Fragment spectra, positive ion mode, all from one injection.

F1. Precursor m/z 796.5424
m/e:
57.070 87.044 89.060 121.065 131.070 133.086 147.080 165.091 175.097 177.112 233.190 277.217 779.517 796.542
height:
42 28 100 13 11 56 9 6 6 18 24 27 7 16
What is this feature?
Likely formula C40H74O14 ([M+NH4]+, ion C40H78NO14+). Class: Benzene and substituted derivatives. Estimated probability 0.98. Eluted at 7.5 min.
Possible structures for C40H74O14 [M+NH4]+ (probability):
Triton X-100.13, CC(C)(C)CC(C)(C)c1ccc(OCCOCCOCCOCCOCCOCCOCCOCCOCCOCCOCCOCCOCCO)cc1: 0.48
CCCCCCCCc1ccc(OCCOCCOCCOCCOCCOCCOCCOCCOCCOCCOCCOCCOCCO)cc1: 0.15
something else: 0.37
Assigned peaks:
57.070 C4H9+
87.044 C4H7O2+
89.060 C4H9O2+
121.065 C8H9O+
131.070 C6H11O3+
133.086 C6H13O3+
147.080 C10H11O+
165.091 C10H13O2+
175.097 C8H15O4+
177.112 C8H17O4+
233.190 C16H25O+
277.217 C18H29O2+
779.517 C40H75O14+ loss of NH3
796.542 precursor

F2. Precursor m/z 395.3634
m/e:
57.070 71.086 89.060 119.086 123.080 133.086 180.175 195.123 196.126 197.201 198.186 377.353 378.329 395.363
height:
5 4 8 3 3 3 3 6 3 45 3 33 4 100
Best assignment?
Tentative composition C24H47N2O2+. Estimated probability 0.78. Eluted at 7.5 min.
Assigned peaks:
57.070 C4H9+
71.086 C5H11+
119.086 C9H11+
123.080 C8H11O+
180.175 C12H22N+
197.201 C12H25N2+
198.186 C12H24NO+
377.353 C24H45N2O+ loss of H2O
395.363 precursor

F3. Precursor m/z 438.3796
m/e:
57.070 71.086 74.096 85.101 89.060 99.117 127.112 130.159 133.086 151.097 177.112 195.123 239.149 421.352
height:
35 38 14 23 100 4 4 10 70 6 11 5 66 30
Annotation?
Likely formula C23H48O6 ([M+NH4]+, ion C23H52NO6+). Class: Organooxygen compounds. Estimated probability 0.99. Eluted at 7.5 min.
Possible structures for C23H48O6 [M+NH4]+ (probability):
2-[2-[2-[2-(2-tridecoxyethoxy)ethoxy]ethoxy]ethoxy]ethanol, CCCCCCCCCCCCCOCCOCCOCCOCCOCCO: 0.30
something else: 0.70
Assigned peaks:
57.070 C4H9+
71.086 C5H11+
85.101 C6H13+
127.112 C8H15O+
151.097 C6H15O4+
195.123 C8H19O5+
239.149 C10H23O6+
421.352 C23H49O6+ loss of NH3

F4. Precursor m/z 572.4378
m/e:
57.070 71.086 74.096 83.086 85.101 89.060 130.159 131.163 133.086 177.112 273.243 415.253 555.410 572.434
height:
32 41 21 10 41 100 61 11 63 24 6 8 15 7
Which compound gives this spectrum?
Composition C28H62NO10+; not identified further. Class: Organooxygen compounds. Estimated probability 1.00. Eluted at 7.8 min.
Assigned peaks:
57.070 C4H9+
71.086 C5H11+
83.086 C6H11+
85.101 C6H13+
89.060 C4H9O2+
133.086 C6H13O3+
177.112 C8H17O4+
273.243 C16H33O3+
415.253 C18H39O10+
555.410 C28H59O10+ loss of NH3
572.434 precursor

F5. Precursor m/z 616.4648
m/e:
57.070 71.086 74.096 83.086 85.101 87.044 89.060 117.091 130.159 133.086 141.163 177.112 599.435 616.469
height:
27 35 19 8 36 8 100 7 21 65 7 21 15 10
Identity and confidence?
Composition C30H66NO11+; not identified further. Class: Organooxygen compounds. Estimated probability 0.99. Eluted at 7.8 min.
Assigned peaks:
57.070 C4H9+
71.086 C5H11+
83.086 C6H11+
85.101 C6H13+
87.044 C4H7O2+
89.060 C4H9O2+
117.091 C6H13O2+
133.086 C6H13O3+
141.163 C10H21+
177.112 C8H17O4+
599.435 C30H63O11+ loss of NH3
616.469 precursor

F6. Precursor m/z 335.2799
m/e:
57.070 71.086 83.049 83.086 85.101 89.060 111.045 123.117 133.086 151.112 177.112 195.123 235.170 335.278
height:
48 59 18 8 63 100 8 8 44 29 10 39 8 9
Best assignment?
Composition C18H39O5+; not identified further. Class: Organooxygen compounds. Estimated probability 1.00. Eluted at 7.8 min.
Assigned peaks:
57.070 C4H9+
71.086 C5H11+
83.049 C5H7O+
83.086 C6H11+
85.101 C6H13+
111.045 C6H7O2+
123.117 C9H15+
151.112 C10H15O+
195.123 C8H19O5+
335.278 precursor

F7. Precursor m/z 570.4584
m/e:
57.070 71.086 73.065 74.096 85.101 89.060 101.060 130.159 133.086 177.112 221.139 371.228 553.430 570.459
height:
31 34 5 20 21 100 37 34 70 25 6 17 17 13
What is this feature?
Tentative composition C29H64NO9+. Estimated probability 0.66. Eluted at 7.9 min.
Assigned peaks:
57.070 C4H9+
71.086 C5H11+
73.065 C4H9O+
85.101 C6H13+
89.060 C4H9O2+
101.060 C5H9O2+
133.086 C6H13O3+
177.112 C8H17O4+
221.139 C10H21O5+
371.228 C16H35O9+
553.430 C29H61O9+ loss of NH3
570.459 precursor

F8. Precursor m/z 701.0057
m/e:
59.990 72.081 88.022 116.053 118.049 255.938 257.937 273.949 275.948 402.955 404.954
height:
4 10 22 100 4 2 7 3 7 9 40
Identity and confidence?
Unknown. Eluted at 8.0 min.

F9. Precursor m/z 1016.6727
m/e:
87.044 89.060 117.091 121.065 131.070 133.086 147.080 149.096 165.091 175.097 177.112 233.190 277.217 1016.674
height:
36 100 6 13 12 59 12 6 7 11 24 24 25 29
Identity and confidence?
Likely formula C50H94O19 ([M+NH4]+, ion C50H98NO19+). Class: Benzene and substituted derivatives. Estimated probability 0.91. Eluted at 8.1 min.
Possible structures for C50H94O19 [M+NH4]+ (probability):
CC(C)(C)CC(C)(C)c1ccc(OCCOCCOCCOCCOCCOCCOCCOCCOCCOCCOCCOCCOCCOCCOCCOCCOCCOCCO)cc1: 0.48
CCCCCCCCc1ccc(OCCOCCOCCOCCOCCOCCOCCOCCOCCOCCOCCOCCOCCOCCOCCOCCOCCOCCO)cc1: 0.21
something else: 0.31
Assigned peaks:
87.044 C4H7O2+
89.060 C4H9O2+
117.091 C6H13O2+
121.065 C8H9O+
131.070 C6H11O3+
133.086 C6H13O3+
147.080 C10H11O+
149.096 C10H13O+
165.091 C10H13O2+
175.097 C8H15O4+
177.112 C8H17O4+
233.190 C16H25O+
277.217 C18H29O2+
1016.674 precursor

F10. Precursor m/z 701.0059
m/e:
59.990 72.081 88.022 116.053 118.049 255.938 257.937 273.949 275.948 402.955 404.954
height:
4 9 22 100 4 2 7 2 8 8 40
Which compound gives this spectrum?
Unknown. Eluted at 8.1 min.

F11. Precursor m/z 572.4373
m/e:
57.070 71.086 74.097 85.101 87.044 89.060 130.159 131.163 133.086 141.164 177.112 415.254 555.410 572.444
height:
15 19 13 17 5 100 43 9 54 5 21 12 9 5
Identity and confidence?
Composition C28H62NO10+; not identified further. Class: Organooxygen compounds. Estimated probability 1.00. Eluted at 8.1 min.
Assigned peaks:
57.070 C4H9+
71.086 C5H11+
85.101 C6H13+
87.044 C4H7O2+
89.060 C4H9O2+
133.086 C6H13O3+
141.164 C10H21+
177.112 C8H17O4+
415.254 C18H39O10+
555.410 C28H59O10+ loss of NH3
572.444 precursor

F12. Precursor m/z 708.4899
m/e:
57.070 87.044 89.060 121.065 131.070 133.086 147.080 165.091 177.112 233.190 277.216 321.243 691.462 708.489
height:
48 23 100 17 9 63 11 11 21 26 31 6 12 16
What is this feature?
Likely formula C36H66O12 ([M+NH4]+, ion C36H70NO12+). Class: Benzene and substituted derivatives. Estimated probability 0.97. Eluted at 8.2 min.
Possible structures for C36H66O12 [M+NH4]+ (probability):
Octoxynol-11, CC(C)(C)CC(C)(C)c1ccc(OCCOCCOCCOCCOCCOCCOCCOCCOCCOCCOCCO)cc1: 0.62
CCCCCCCCc1ccc(OCCOCCOCCOCCOCCOCCOCCOCCOCCOCCOCCO)cc1: 0.03
something else: 0.35
Assigned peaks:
57.070 C4H9+
87.044 C4H7O2+
89.060 C4H9O2+
121.065 C8H9O+
131.070 C6H11O3+
133.086 C6H13O3+
147.080 C10H11O+
165.091 C10H13O2+
177.112 C8H17O4+
233.190 C16H25O+
277.216 C18H29O2+
321.243 C20H33O3+
691.462 C36H67O12+ loss of NH3
708.489 precursor

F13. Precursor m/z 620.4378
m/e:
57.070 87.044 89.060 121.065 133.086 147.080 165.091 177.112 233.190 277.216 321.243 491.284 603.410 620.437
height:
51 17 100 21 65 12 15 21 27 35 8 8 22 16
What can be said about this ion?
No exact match. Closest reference: Nonoxynol-9, CCCCCCCCCc1ccc(OCCOCCOCCOCCOCCOCCOCCOCCOCCO)cc1 ([M+NH4]+ 634.4525), shifted by -14.0157 (-CH2). 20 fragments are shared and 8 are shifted. Likely C32H58O10, observed as [M+NH4]+. Most simply one CH2 fewer (demethylated form or lower homolog), position undetermined. Eluted at 8.2 min.
Assigned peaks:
57.070 C4H9+
87.044 C4H7O2+
89.060 C4H9O2+
121.065 C8H9O+
133.086 C6H13O3+
147.080 C10H11O+
165.091 C10H13O2+
177.112 C8H17O4+
233.190 C16H25O+
277.216 C18H29O2+
321.243 C20H33O3+
491.284 C24H43O10+
603.410 C32H59O10+ loss of NH3
620.437 precursor

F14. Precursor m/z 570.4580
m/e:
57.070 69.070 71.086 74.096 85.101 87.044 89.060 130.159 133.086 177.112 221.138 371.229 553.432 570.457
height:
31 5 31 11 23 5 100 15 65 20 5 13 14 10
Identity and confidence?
Composition C29H64NO9+; not identified further. Class: Organooxygen compounds. Estimated probability 1.00. Eluted at 8.2 min.
Assigned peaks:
57.070 C4H9+
69.070 C5H9+
71.086 C5H11+
85.101 C6H13+
87.044 C4H7O2+
89.060 C4H9O2+
133.086 C6H13O3+
177.112 C8H17O4+
221.138 C10H21O5+
371.229 C16H35O9+
553.432 C29H61O9+ loss of NH3
570.457 precursor

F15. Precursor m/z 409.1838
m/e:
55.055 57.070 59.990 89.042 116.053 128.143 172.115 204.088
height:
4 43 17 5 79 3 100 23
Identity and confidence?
No confident match or formula. Eluted at 8.5 min.

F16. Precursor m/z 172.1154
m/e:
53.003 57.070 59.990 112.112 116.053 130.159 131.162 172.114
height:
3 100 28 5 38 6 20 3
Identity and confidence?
Likely formula C9H17NS ([M+H]+, ion C9H18NS+). Estimated probability 0.97. Eluted at 8.6 min.
Possible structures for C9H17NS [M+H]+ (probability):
1-isothiocyanato-2,4,4-trimethylpentane, CC(CN=C=S)CC(C)(C)C: 0.14
CC(C)CCCCCN=C=S (in silico): 0.07
1-isothiocyanatooctane, CCCCCCCCN=C=S: 0.05
something else: 0.74
Assigned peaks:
57.070 C4H9+
59.990 CH2NS+
112.112 C7H14N+ loss of C2H4S
116.053 C5H10NS+ loss of C4H8
172.114 precursor

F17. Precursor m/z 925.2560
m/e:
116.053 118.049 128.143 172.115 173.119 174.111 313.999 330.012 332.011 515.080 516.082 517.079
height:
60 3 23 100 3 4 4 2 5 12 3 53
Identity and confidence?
Unassigned. Eluted at 8.7 min.

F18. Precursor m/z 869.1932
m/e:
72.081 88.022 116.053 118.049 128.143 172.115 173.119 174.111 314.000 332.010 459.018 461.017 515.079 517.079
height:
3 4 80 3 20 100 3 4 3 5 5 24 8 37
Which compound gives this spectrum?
No annotation. Eluted at 8.7 min.

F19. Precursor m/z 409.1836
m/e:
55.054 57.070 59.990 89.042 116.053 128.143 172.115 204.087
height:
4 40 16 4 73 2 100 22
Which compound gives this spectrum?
Not annotated. Eluted at 8.8 min.

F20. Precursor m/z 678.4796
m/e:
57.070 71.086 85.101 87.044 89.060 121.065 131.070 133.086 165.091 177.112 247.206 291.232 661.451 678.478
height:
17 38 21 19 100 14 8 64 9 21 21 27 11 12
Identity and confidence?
Composition C35H68NO11+; not identified further. Estimated probability 0.99. Eluted at 8.8 min.
Assigned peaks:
57.070 C4H9+
71.086 C5H11+
85.101 C6H13+
87.044 C4H7O2+
89.060 C4H9O2+
121.065 C8H9O+
131.070 C6H11O3+
133.086 C6H13O3+
165.091 C10H13O2+
177.112 C8H17O4+
247.206 C17H27O+
291.232 C19H31O2+
661.451 C35H65O11+ loss of NH3
678.478 precursor

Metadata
Study organism: Cyanobacteria
Mass spectrometer: Q Exactive
Study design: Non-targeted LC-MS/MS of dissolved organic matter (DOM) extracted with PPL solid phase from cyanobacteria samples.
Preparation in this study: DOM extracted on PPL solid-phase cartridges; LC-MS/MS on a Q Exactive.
Extract: PPL solid phase extraction
Material: dissolved organic matter PPL extract
Study: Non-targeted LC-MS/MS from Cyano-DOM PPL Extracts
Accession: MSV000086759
